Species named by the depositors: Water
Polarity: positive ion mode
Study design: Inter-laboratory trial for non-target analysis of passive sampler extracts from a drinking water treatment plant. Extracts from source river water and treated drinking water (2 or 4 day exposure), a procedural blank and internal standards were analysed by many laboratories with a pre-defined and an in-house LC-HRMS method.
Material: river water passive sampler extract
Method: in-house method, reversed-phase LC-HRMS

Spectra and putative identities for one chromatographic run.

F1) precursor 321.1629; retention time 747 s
321.163: 18 (precursor)
304.156: 3
303.152: 16 (C17H23N2OS+ (H2O lost))
205.043: 17 (C10H9N2OS+ (C7H16O lost))
166.051: 8
165.048: 100 (C8H9N2S+ (C9H16O2 lost))
139.112: 5 (C9H15O+ (C8H10N2OS lost))
69.071: 4
Ion C17H25N2O2S+, likely [M+H]+ of C17H24N2O2S; structure open.

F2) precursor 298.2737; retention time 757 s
155.143: 57 (C10H19O+ (C8H17NO lost))
109.102: 67 (C8H13+ (C10H23NO2 lost))
97.102: 88 (C7H13+)
95.086: 99 (C7H11+)
83.086: 96 (C6H11+)
81.071: 95 (C6H9+)
71.086: 87 (C5H11+)
69.071: 93 (C5H9+)
67.055: 44 (C5H7+)
57.071: 100 (C4H9+)
The ion is C18H36NO2+.

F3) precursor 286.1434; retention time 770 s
286.143: 29 (precursor)
227.143: 7
202.058: 16
201.055: 100 (C12H9O3+ (*C(=O)C=CC=Cc1ccc2c(c1)OCO2))
173.060: 5 (C11H9O2+ (*C=CC=Cc1ccc2c(c1)OCO2))
135.044: 23 (C8H7O2+ (C9H13NO lost))
112.076: 9 (C6H10NO+ (*C(=O)N1CCCCC1))
86.097: 4 (C5H12N+ (*N1CCCCC1))
69.071: 6 (C5H9+)
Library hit: Piperine; C17H19NO3; [M+H]+; O=C(C=CC=Cc1ccc2c(c1)OCO2)N1CCCCC1.

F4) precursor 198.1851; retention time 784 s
198.185: 100 (precursor)
125.002: 1
121.102: 1 (C9H13+ (C3H11NO lost))
97.102: 1 (C7H13+ (C5H11NO lost))
83.086: 1 (C6H11+ (C6H13NO lost))
79.055: 1 (C6H7+ (C6H17NO lost))
69.070: 1 (C5H9+ (C7H15NO lost))
The ion is C12H24NO+.

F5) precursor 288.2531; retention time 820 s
228.203: 4
227.200: 20 (C14H27O2+ (C2H7NO lost))
165.091: 5
151.076: 5
137.060: 6
107.090: 4
106.087: 100 (C4H12NO2+ (C12H22O lost))
90.977: 22
88.076: 63 (C4H10NO+)
70.066: 8 (C4H8N+)
Lauryl diethanolamide, CCCCCCCCCCCC(=O)N(CCO)CCO or a close isomer (C16H33NO3, [M+H]+).
Candidates for C16H33NO3 [M+H]+, with the chance of each: Lauryl diethanolamide, CCCCCCCCCCCC(=O)N(CCO)CCO: 0.16; something else: 0.84

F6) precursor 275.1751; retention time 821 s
182.117: 38 (C10H16NO2+ (C6H7N lost))
174.055: 14 (C10H8NO2+ (C6H15N lost))
102.128: 8 (C6H16N+ (C10H7NO2 lost))
99.027: 4
98.024: 100 (C4H4NO2+ (C12H19N lost))
85.102: 34 (C6H13+ (C10H10N2O2 lost))
57.071: 4 (C4H9+)
Ion C16H23N2O2+, likely [M+H]+ of C16H22N2O2; structure open.

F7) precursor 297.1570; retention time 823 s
297.157: 100 (precursor)
250.939: 7
149.096: 9 (C10H13O+ (C6H9N2NaO lost))
144.139: 13 (C8H18NO+ (C8H4NNaO lost))
109.101: 7 (C8H13+ (C8H9N2NaO2 lost))
100.112: 23 (C6H14N+ (C10H8NNaO2 lost))
95.086: 15 (C7H11+)
83.086: 6 (C6H11+)
81.071: 16 (C6H9+)
57.071: 6 (C4H9+)
Ion C16H22N2NaO2+, likely [M+Na]+ of C16H22N2O2; structure open. Class: Benzene and substituted derivatives. Another ion of the same compound would help confirm this.

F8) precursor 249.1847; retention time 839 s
249.185: 50 (precursor)
231.174: 15 (C16H23O+ (H2O lost))
193.122: 21 (C12H17O2+ (C4H8 lost))
175.148: 100 (C13H19+ (C3H6O2 lost))
167.106: 19 (C10H15O2+ (C6H10 lost))
133.101: 33 (C10H13+ (C6H12O2 lost))
119.086: 26 (C9H11+ (C7H14O2 lost))
81.070: 17 (C6H9+ (C10H16O2 lost))
69.071: 16 (C5H9+ (C11H16O2 lost))
59.050: 26 (C3H7O+ (C13H18O lost))
The ion is C16H25O2+.
